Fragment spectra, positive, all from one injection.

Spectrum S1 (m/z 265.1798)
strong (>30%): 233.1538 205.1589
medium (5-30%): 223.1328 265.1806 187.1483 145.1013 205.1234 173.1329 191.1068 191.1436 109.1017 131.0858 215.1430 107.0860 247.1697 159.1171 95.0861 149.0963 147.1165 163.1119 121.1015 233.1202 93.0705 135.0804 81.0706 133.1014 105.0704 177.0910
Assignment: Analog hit: 9a-hydroxy-3,4a,5-trimethyl-5,6,7,8,8a,9-hexahydro-4H-benzo[f][1]benzofuran-2-one | CC1=C2CC3(C)C(C)CCCC3CC2(O)OC1=O | [M+H]+ | delta +14.0157 | +CH2. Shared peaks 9, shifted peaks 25. So [M+H]+ of C16H24O3. The scaffold is a hypothesis. RT = 347 s.
Annotated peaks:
- 265.1806 precursor
- 247.1697 C16H23O2+ (H2O lost)
- 233.1538 C15H21O2+ (CH4O lost)
- 215.1430 C15H19O+ (CH6O2 lost)
- 205.1589 C14H21O+ (C2H4O2 lost)
- 205.1234 C13H17O2+ (C3H8O lost)
- 191.1068 C12H15O2+ (C4H10O lost)
- 187.1483 C14H19+ (C2H6O3 lost)
- 177.0910 C11H13O2+ (C5H12O lost)
- 173.1329 C13H17+ (C3H8O3 lost)
- 163.1119 C11H15O+
- 159.1171 C12H15+
- 149.0963 C10H13O+
- 147.1165 C11H15+
- 145.1013 C11H13+
- 135.0804 C9H11O+
- 133.1014 C10H13+
- 131.0858 C10H11+
- 121.1015 C9H13+
- 109.1017 C8H13+
- 107.0860 C8H11+
- 105.0704 C8H9+
- 95.0861 C7H11+
- 93.0705 C7H9+
- 81.0706 C6H9+

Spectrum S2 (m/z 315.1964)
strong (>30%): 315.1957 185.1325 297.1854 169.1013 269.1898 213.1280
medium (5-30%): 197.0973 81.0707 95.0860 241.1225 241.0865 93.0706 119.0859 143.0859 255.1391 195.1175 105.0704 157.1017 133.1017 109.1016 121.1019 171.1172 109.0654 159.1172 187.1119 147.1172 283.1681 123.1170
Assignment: The ion is C20H27O3+. RT = 348 s.
Chance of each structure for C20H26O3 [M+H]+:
- 4-Oxoretinoic acid, CC(C=CC1=C(C)C(=O)CCC1(C)C)=CC=CC(C)=CC(=O)O 27%
- none of these 73%
Annotated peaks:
- 315.1957 precursor
- 297.1854 C20H25O2+ (H2O lost)
- 269.1898 C19H25O+ (CH2O2 lost)
- 255.1391 C17H19O2+ (C3H8O lost)
- 241.1225 C16H17O2+ (C4H10O lost)
- 213.1280 C15H17O+
- 197.0973 C14H13O+
- 195.1175 C15H15+
- 187.1119 C13H15O+
- 185.1325 C14H17+
- 171.1172 C13H15+
- 169.1013 C13H13+
- 159.1172 C12H15+
- 157.1017 C12H13+
- 147.1172 C11H15+
- 143.0859 C11H11+
- 133.1017 C10H13+
- 123.1170 C9H15+
- 121.1019 C9H13+
- 119.0859 C9H11+
- 109.1016 C8H13+
- 109.0654 C7H9O+
- 105.0704 C8H9+
- 95.0860 C7H11+
- 93.0706 C7H9+
- 81.0707 C6H9+

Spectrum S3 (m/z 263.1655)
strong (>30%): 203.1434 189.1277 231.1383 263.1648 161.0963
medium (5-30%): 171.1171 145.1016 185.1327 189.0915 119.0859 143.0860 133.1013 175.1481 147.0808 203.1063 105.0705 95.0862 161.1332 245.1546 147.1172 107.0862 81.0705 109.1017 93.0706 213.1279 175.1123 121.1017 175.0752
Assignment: Level 3: related to the [M+H]+ ion of Damsin, C=C1C(=O)OC2C1CCC(C)C1CCC(=O)C12C, with +CH2 (+14.0157 Da). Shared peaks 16, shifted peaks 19. Likely C16H22O3, observed as [M+H]+. Probably one more CH2 (methylated form or homolog); the site is not known. The formula is firmer than the structure. RT = 349 s.
Annotated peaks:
- 263.1648 precursor
- 245.1546 C16H21O2+ (H2O lost)
- 231.1383 C15H19O2+ (CH4O lost)
- 213.1279 C15H17O+ (CH6O2 lost)
- 203.1434 C14H19O+ (C2H4O2 lost)
- 189.1277 C13H17O+ (C3H6O2 lost)
- 189.0915 C12H13O2+ (C4H10O lost)
- 185.1327 C14H17+ (C2H6O3 lost)
- 175.1481 C13H19+ (C3H4O3 lost)
- 175.1123 C12H15O+ (C4H8O2 lost)
- 175.0752 C11H11O2+ (C5H12O lost)
- 171.1171 C13H15+ (C3H8O3 lost)
- 161.1332 C12H17+
- 161.0963 C11H13O+
- 147.1172 C11H15+
- 147.0808 C10H11O+
- 145.1016 C11H13+
- 143.0860 C11H11+
- 133.1013 C10H13+
- 121.1017 C9H13+
- 119.0859 C9H11+
- 109.1017 C8H13+
- 107.0862 C8H11+
- 105.0705 C8H9+
- 95.0862 C7H11+
- 93.0706 C7H9+
- 81.0705 C6H9+

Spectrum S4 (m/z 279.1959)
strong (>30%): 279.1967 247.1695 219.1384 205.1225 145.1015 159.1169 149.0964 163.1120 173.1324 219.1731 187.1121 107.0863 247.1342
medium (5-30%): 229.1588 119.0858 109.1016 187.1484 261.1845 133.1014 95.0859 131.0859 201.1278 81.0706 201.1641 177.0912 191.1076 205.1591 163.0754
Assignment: The ion is C17H27O3+. RT = 350 s.
Annotated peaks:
- 279.1967 precursor
- 247.1695 C16H23O2+ (CH4O lost)
- 229.1588 C16H21O+ (CH6O2 lost)
- 219.1384 C14H19O2+ (C3H8O lost)
- 205.1591 C14H21O+ (C3H6O2 lost)
- 205.1225 C13H17O2+ (C4H10O lost)
- 201.1641 C15H21+ (C2H6O3 lost)
- 201.1278 C14H17O+ (C3H10O2 lost)
- 191.1076 C12H15O2+ (C5H12O lost)
- 187.1484 C14H19+ (C3H8O3 lost)
- 177.0912 C11H13O2+
- 173.1324 C13H17+
- 163.1120 C11H15O+
- 163.0754 C10H11O2+
- 159.1169 C12H15+
- 149.0964 C10H13O+
- 145.1015 C11H13+
- 133.1014 C10H13+
- 131.0859 C10H11+
- 119.0858 C9H11+
- 109.1016 C8H13+
- 107.0863 C8H11+
- 95.0859 C7H11+
- 81.0706 C6H9+

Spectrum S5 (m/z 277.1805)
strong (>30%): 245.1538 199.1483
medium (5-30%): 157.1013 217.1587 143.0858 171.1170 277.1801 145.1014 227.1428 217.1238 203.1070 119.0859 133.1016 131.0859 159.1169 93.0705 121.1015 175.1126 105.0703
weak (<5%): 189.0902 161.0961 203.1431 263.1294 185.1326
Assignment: The ion is C17H25O3+. RT = 351 s.
Annotated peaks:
- 277.1801 precursor
- 245.1538 C16H21O2+ (CH4O lost)
- 217.1587 C15H21O+ (C2H4O2 lost)
- 217.1238 C14H17O2+ (C3H8O lost)
- 203.1431 C14H19O+ (C3H6O2 lost)
- 203.1070 C13H15O2+ (C4H10O lost)
- 199.1483 C15H19+ (C2H6O3 lost)
- 185.1326 C14H17+ (C3H8O3 lost)
- 175.1126 C12H15O+
- 171.1170 C13H15+
- 161.0961 C11H13O+
- 159.1169 C12H15+
- 157.1013 C12H13+
- 145.1014 C11H13+
- 143.0858 C11H11+
- 133.1016 C10H13+
- 131.0859 C10H11+
- 121.1015 C9H13+
- 119.0859 C9H11+
- 105.0703 C8H9+
- 93.0705 C7H9+

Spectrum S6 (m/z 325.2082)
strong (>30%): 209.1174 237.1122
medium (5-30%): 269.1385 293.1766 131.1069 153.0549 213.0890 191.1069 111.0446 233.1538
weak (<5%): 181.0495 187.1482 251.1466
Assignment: Unknown. RT = 351 s

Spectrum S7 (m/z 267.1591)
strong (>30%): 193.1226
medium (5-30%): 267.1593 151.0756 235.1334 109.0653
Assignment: The ion is C15H23O4+. RT = 354 s.
Annotated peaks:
- 267.1593 precursor
- 235.1334 C14H19O3+ (CH4O lost)
- 193.1226 C12H17O2+ (C3H6O2 lost)
- 151.0756 C9H11O2+
- 109.0653 C7H9O+

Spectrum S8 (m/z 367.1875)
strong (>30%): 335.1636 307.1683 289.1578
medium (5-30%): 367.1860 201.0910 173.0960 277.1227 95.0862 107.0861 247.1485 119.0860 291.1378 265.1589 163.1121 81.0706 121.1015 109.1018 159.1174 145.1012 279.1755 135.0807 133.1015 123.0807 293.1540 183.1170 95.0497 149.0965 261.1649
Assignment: C21H28NaO4+; most likely C21H28O4 as [M+Na]+. No structure assigned. RT = 354 s.
Annotated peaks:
- 367.1860 precursor
- 335.1636 C20H24NaO3+ (CH4O lost)
- 307.1683 C19H24NaO2+ (C2H4O2 lost)
- 293.1540 C20H21O2+ (CH7NaO2 lost)
- 289.1578 C19H22NaO+ (C2H6O3 lost)
- 279.1755 C20H23O+ (CH5NaO3 lost)
- 265.1589 C19H21O+
- 261.1649 C20H21+
- 247.1485 C19H19+
- 201.0910 C13H13O2+
- 183.1170 C14H15+
- 173.0960 C12H13O+
- 163.1121 C11H15O+
- 159.1174 C12H15+
- 149.0965 C10H13O+
- 145.1012 C11H13+
- 135.0807 C9H11O+
- 133.1015 C10H13+
- 123.0807 C8H11O+
- 121.1015 C9H13+
- 119.0860 C9H11+
- 109.1018 C8H13+
- 107.0861 C8H11+
- 95.0862 C7H11+
- 95.0497 C6H7O+
- 81.0706 C6H9+

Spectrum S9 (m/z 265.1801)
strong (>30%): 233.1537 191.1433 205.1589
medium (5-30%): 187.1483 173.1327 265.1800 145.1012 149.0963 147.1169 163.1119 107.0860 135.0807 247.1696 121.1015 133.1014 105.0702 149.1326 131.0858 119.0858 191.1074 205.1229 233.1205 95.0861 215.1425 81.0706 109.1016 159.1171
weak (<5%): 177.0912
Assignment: C16H25O3+; most likely C16H24O3 as [M+H]+. No structure assigned. RT = 355 s.
Annotated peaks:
- 265.1800 precursor
- 247.1696 C16H23O2+ (H2O lost)
- 233.1537 C15H21O2+ (CH4O lost)
- 205.1589 C14H21O+ (C2H4O2 lost)
- 205.1229 C13H17O2+ (C3H8O lost)
- 191.1433 C13H19O+ (C3H6O2 lost)
- 191.1074 C12H15O2+ (C4H10O lost)
- 187.1483 C14H19+ (C2H6O3 lost)
- 177.0912 C11H13O2+ (C5H12O lost)
- 173.1327 C13H17+ (C3H8O3 lost)
- 163.1119 C11H15O+
- 159.1171 C12H15+
- 149.1326 C11H17+
- 149.0963 C10H13O+
- 147.1169 C11H15+
- 145.1012 C11H13+
- 135.0807 C9H11O+
- 133.1014 C10H13+
- 131.0858 C10H11+
- 121.1015 C9H13+
- 119.0858 C9H11+
- 109.1016 C8H13+
- 107.0860 C8H11+
- 105.0702 C8H9+
- 95.0861 C7H11+
- 81.0706 C6H9+

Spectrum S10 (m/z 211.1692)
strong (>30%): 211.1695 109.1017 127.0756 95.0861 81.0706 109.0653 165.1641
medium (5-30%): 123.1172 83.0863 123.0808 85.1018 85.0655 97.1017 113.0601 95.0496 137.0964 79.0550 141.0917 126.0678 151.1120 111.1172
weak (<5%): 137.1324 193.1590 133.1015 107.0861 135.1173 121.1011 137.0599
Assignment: C13H23O2+; most likely C13H22O2 as [M+H]+. No structure assigned. RT = 356 s.
Annotated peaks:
- 211.1695 precursor
- 193.1590 C13H21O+ (H2O lost)
- 165.1641 C12H21+ (CH2O2 lost)
- 151.1120 C10H15O+ (C3H8O lost)
- 141.0917 C8H13O2+ (C5H10 lost)
- 137.1324 C10H17+ (C3H6O2 lost)
- 137.0964 C9H13O+ (C4H10O lost)
- 135.1173 C10H15+ (C3H8O2 lost)
- 133.1015 C10H13+ (C3H10O2 lost)
- 127.0756 C7H11O2+ (C6H12 lost)
- 123.1172 C9H15+ (C4H8O2 lost)
- 123.0808 C8H11O+ (C5H12O lost)
- 121.1011 C9H13+ (C4H10O2 lost)
- 113.0601 C6H9O2+ (C7H14 lost)
- 111.1172 C8H15+
- 109.1017 C8H13+
- 109.0653 C7H9O+
- 107.0861 C8H11+
- 97.1017 C7H13+
- 95.0861 C7H11+
- 95.0496 C6H7O+
- 85.1018 C6H13+
- 85.0655 C5H9O+
- 83.0863 C6H11+
- 81.0706 C6H9+
- 79.0550 C6H7+

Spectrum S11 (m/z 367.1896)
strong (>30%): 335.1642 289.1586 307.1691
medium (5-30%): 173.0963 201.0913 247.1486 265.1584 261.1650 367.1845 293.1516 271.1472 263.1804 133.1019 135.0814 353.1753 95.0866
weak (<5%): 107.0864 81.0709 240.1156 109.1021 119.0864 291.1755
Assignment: C21H28NaO4+; most likely C21H28O4 as [M+Na]+. No structure assigned. RT = 356 s.
Annotated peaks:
- 353.1753 C20H26NaO4+ (CH2 lost)
- 335.1642 C20H24NaO3+ (CH4O lost)
- 307.1691 C19H24NaO2+ (C2H4O2 lost)
- 293.1516 C18H22NaO2+ (C3H6O2 lost)
- 291.1755 C21H23O+ (H5NaO3 lost)
- 265.1584 C17H22NaO+
- 263.1804 C20H23+
- 261.1650 C20H21+
- 247.1486 C19H19+
- 201.0913 C13H13O2+
- 173.0963 C12H13O+
- 135.0814 C9H11O+
- 133.1019 C10H13+
- 119.0864 C9H11+
- 109.1021 C8H13+
- 107.0864 C8H11+
- 95.0866 C7H11+
- 81.0709 C6H9+

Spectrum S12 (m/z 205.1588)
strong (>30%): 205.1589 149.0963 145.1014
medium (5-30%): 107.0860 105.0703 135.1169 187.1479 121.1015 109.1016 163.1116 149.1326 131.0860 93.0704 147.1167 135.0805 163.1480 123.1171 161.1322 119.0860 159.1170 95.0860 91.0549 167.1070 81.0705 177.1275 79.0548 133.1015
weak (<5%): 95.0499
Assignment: The ion is C14H21O+. RT = 356 s.
Annotated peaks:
- 205.1589 precursor
- 187.1479 C14H19+ (H2O lost)
- 177.1275 C12H17O+ (C2H4 lost)
- 163.1480 C12H19+ (C2H2O lost)
- 163.1116 C11H15O+ (C3H6 lost)
- 161.1322 C12H17+ (C2H4O lost)
- 159.1170 C12H15+ (C2H6O lost)
- 149.1326 C11H17+ (C3H4O lost)
- 149.0963 C10H13O+ (C4H8 lost)
- 147.1167 C11H15+ (C3H6O lost)
- 145.1014 C11H13+ (C3H8O lost)
- 135.1169 C10H15+ (C4H6O lost)
- 135.0805 C9H11O+ (C5H10 lost)
- 133.1015 C10H13+ (C4H8O lost)
- 131.0860 C10H11+ (C4H10O lost)
- 123.1171 C9H15+ (C5H6O lost)
- 121.1015 C9H13+ (C5H8O lost)
- 119.0860 C9H11+ (C5H10O lost)
- 109.1016 C8H13+ (C6H8O lost)
- 107.0860 C8H11+ (C6H10O lost)
- 105.0703 C8H9+
- 95.0860 C7H11+
- 95.0499 C6H7O+
- 93.0704 C7H9+
- 91.0549 C7H7+
- 81.0705 C6H9+
- 79.0548 C6H7+

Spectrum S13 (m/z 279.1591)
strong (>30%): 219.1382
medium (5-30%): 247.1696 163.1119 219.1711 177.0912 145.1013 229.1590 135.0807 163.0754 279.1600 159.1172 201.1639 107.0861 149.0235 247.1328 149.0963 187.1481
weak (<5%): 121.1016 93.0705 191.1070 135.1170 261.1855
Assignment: C16H23O4+; most likely C16H22O4 as [M+H]+. No structure assigned. RT = 357 s.
Annotated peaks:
- 279.1600 precursor
- 247.1328 C15H19O3+ (CH4O lost)
- 219.1382 C14H19O2+ (C2H4O2 lost)
- 201.1639 C15H21+ (CH2O4 lost)
- 191.1070 C12H15O2+ (C4H8O2 lost)
- 187.1481 C14H19+ (C2H4O4 lost)
- 177.0912 C11H13O2+
- 163.1119 C11H15O+
- 163.0754 C10H11O2+
- 159.1172 C12H15+
- 149.0963 C10H13O+
- 149.0235 C8H5O3+
- 145.1013 C11H13+
- 135.1170 C10H15+
- 135.0807 C9H11O+
- 121.1016 C9H13+
- 107.0861 C8H11+
- 93.0705 C7H9+

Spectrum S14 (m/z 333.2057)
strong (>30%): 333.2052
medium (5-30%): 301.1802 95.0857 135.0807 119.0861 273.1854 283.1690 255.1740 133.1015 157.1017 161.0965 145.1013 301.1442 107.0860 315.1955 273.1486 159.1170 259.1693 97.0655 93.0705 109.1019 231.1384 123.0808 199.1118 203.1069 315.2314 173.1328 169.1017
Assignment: No confident match or formula. RT = 358 s

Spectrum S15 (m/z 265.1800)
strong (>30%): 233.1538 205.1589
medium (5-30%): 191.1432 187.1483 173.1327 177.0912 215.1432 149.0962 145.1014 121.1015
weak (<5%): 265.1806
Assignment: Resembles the [M+H]+ spectrum of 9a-hydroxy-3,4a,5-trimethyl-5,6,7,8,8a,9-hexahydro-4H-benzo[f][1]benzofuran-2-one (CC1=C2CC3(C)C(C)CCCC3CC2(O)OC1=O, m/z 251.1642); the precursor differs by +CH2. 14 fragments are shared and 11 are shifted. Ion C16H25O3+, neutral C16H24O3. The link is tentative. RT = 360 s.
Annotated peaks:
- 265.1806 precursor
- 233.1538 C15H21O2+ (CH4O lost)
- 215.1432 C15H19O+ (CH6O2 lost)
- 205.1589 C14H21O+ (C2H4O2 lost)
- 187.1483 C14H19+ (C2H6O3 lost)
- 177.0912 C11H13O2+ (C5H12O lost)
- 173.1327 C13H17+ (C3H8O3 lost)
- 149.0962 C10H13O+
- 145.1014 C11H13+
- 121.1015 C9H13+

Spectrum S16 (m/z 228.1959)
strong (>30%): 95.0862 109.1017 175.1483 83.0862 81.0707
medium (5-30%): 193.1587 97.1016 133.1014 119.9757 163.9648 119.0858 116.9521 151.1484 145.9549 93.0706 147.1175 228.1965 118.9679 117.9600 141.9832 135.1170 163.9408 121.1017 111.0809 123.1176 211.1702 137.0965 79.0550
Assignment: The ion is C13H26NO2+. Class: Fatty Acyls. RT = 361 s.
Annotated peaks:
- 228.1965 precursor
- 211.1702 C13H23O2+ (NH3 lost)
- 193.1587 C13H21O+ (H2O + NH3 lost)
- 175.1483 C13H19+ (2 H2O + NH3 lost)
- 151.1484 C11H19+ (C2H7NO2 lost)
- 147.1175 C11H15+ (C2H11NO2 lost)
- 135.1170 C10H15+ (C3H11NO2 lost)
- 133.1014 C10H13+ (C3H13NO2 lost)
- 123.1176 C9H15+
- 121.1017 C9H13+
- 119.0858 C9H11+
- 111.0809 C7H11O+
- 109.1017 C8H13+
- 97.1016 C7H13+
- 95.0862 C7H11+
- 93.0706 C7H9+
- 83.0862 C6H11+
- 81.0707 C6H9+
- 79.0550 C6H7+

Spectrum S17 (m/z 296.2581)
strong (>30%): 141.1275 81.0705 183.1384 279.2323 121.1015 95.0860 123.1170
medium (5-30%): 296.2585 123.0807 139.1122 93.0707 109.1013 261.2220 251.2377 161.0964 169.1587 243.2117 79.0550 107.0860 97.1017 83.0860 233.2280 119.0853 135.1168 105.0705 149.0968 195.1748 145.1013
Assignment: The ion is C18H34NO2+. RT = 362 s.
Annotated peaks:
- 296.2585 precursor
- 279.2323 C18H31O2+ (NH3 lost)
- 261.2220 C18H29O+ (H2O + NH3 lost)
- 251.2377 C17H31O+ (CH3NO lost)
- 243.2117 C18H27+ (2 H2O + NH3 lost)
- 233.2280 C17H29+ (CH5NO2 lost)
- 195.1748 C13H23O+
- 183.1384 C11H19O2+
- 169.1587 C11H21O+
- 161.0964 C11H13O+
- 149.0968 C10H13O+
- 145.1013 C11H13+
- 141.1275 C9H17O+
- 139.1122 C9H15O+
- 135.1168 C10H15+
- 123.1170 C9H15+
- 123.0807 C8H11O+
- 121.1015 C9H13+
- 119.0853 C9H11+
- 109.1013 C8H13+
- 107.0860 C8H11+
- 105.0705 C8H9+
- 97.1017 C7H13+
- 95.0860 C7H11+
- 93.0707 C7H9+
- 83.0860 C6H11+
- 81.0705 C6H9+
- 79.0550 C6H7+

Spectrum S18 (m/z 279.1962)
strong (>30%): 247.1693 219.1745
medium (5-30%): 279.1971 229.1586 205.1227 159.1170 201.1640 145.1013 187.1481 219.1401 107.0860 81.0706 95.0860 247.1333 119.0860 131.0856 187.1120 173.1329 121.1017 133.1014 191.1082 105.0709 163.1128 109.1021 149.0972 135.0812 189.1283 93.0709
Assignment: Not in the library, but it fragments like Methyl jasmonate (CCC=CCC1C(=O)CCC1CC(=O)OC) offset by +54.0470 = +C4H6. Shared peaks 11, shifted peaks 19. So [M+H]+ of C17H26O3. Treat the relationship as a lead only. RT = 365 s.
Annotated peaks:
- 279.1971 precursor
- 247.1693 C16H23O2+ (CH4O lost)
- 229.1586 C16H21O+ (CH6O2 lost)
- 219.1745 C15H23O+ (C2H4O2 lost)
- 205.1227 C13H17O2+ (C4H10O lost)
- 201.1640 C15H21+ (C2H6O3 lost)
- 191.1082 C12H15O2+ (C5H12O lost)
- 189.1283 C13H17O+ (C4H10O2 lost)
- 187.1481 C14H19+ (C3H8O3 lost)
- 173.1329 C13H17+
- 163.1128 C11H15O+
- 159.1170 C12H15+
- 149.0972 C10H13O+
- 145.1013 C11H13+
- 133.1014 C10H13+
- 131.0856 C10H11+
- 121.1017 C9H13+
- 119.0860 C9H11+
- 109.1021 C8H13+
- 107.0860 C8H11+
- 105.0709 C8H9+
- 95.0860 C7H11+
- 93.0709 C7H9+
- 81.0706 C6H9+

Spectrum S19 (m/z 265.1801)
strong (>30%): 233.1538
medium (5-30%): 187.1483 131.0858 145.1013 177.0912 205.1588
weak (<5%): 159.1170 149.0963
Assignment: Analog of 9a-hydroxy-3,4a,5-trimethyl-5,6,7,8,8a,9-hexahydro-4H-benzo[f][1]benzofuran-2-one (CC1=C2CC3(C)C(C)CCCC3CC2(O)OC1=O); mass difference +14.0157, +CH2. 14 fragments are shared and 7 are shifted. So [M+H]+ of C16H24O3. The link is tentative. RT = 366 s.
Annotated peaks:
- 233.1538 C15H21O2+ (CH4O lost)
- 205.1588 C14H21O+ (C2H4O2 lost)
- 187.1483 C14H19+ (C2H6O3 lost)
- 177.0912 C11H13O2+ (C5H12O lost)
- 159.1170 C12H15+
- 149.0963 C10H13O+
- 145.1013 C11H13+
- 131.0858 C10H11+

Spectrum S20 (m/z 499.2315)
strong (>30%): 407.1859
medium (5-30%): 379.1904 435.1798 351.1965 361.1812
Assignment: No annotation. RT = 366 s

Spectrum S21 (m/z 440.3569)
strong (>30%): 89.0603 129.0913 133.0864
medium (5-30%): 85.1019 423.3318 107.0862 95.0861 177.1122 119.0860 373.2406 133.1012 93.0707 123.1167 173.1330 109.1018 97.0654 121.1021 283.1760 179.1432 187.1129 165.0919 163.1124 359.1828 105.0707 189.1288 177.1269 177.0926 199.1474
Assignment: C22H50NO7+; most likely C22H46O7 as [M+NH4]+. No structure assigned. Class: Organooxygen compounds. RT = 367 s.
Chance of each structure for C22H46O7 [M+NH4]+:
- CCCCCCCCCCOCCOCCOCCOCCOCCOCCO 35%
- none of these 65%
Annotated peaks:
- 423.3318 C22H47O7+ (NH3 lost)
- 283.1760 C12H27O7+
- 189.1288 C13H17O+
- 187.1129 C13H15O+
- 179.1432 C12H19O+
- 177.1122 C8H17O4+
- 177.0926 C11H13O2+
- 173.1330 C13H17+
- 165.0919 C10H13O2+
- 163.1124 C11H15O+
- 133.1012 C10H13+
- 133.0864 C6H13O3+
- 129.0913 C7H13O2+
- 123.1167 C9H15+
- 121.1021 C9H13+
- 119.0860 C9H11+
- 109.1018 C8H13+
- 107.0862 C8H11+
- 105.0707 C8H9+
- 97.0654 C6H9O+
- 95.0861 C7H11+
- 93.0707 C7H9+
- 89.0603 C4H9O2+
- 85.1019 C6H13+

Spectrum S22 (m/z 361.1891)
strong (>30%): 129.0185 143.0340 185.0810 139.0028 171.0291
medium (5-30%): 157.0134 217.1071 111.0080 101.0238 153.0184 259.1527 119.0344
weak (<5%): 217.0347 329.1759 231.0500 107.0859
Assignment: Formula C21H26N2O2 ([M+Na]+), rings plus double bonds: 10. No structure assigned. RT = 370 s.
Annotated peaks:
- 185.0810 C10H12NNaO+•
- 171.0291 C8H6NNaO2+•
- 157.0134 C7H4NNaO2+•
- 143.0340 C7H6NNaO+•
- 129.0185 C6H4NNaO+•
- 107.0859 C8H11+

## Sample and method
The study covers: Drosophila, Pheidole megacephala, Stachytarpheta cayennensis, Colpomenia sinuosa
MS platform: Q Exactive
Material: seawater dissolved organic matter
Method: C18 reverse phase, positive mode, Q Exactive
Extract: methanol (100%)
Latitude and longitude as deposited: 21.64 N, 158.06 W
Title: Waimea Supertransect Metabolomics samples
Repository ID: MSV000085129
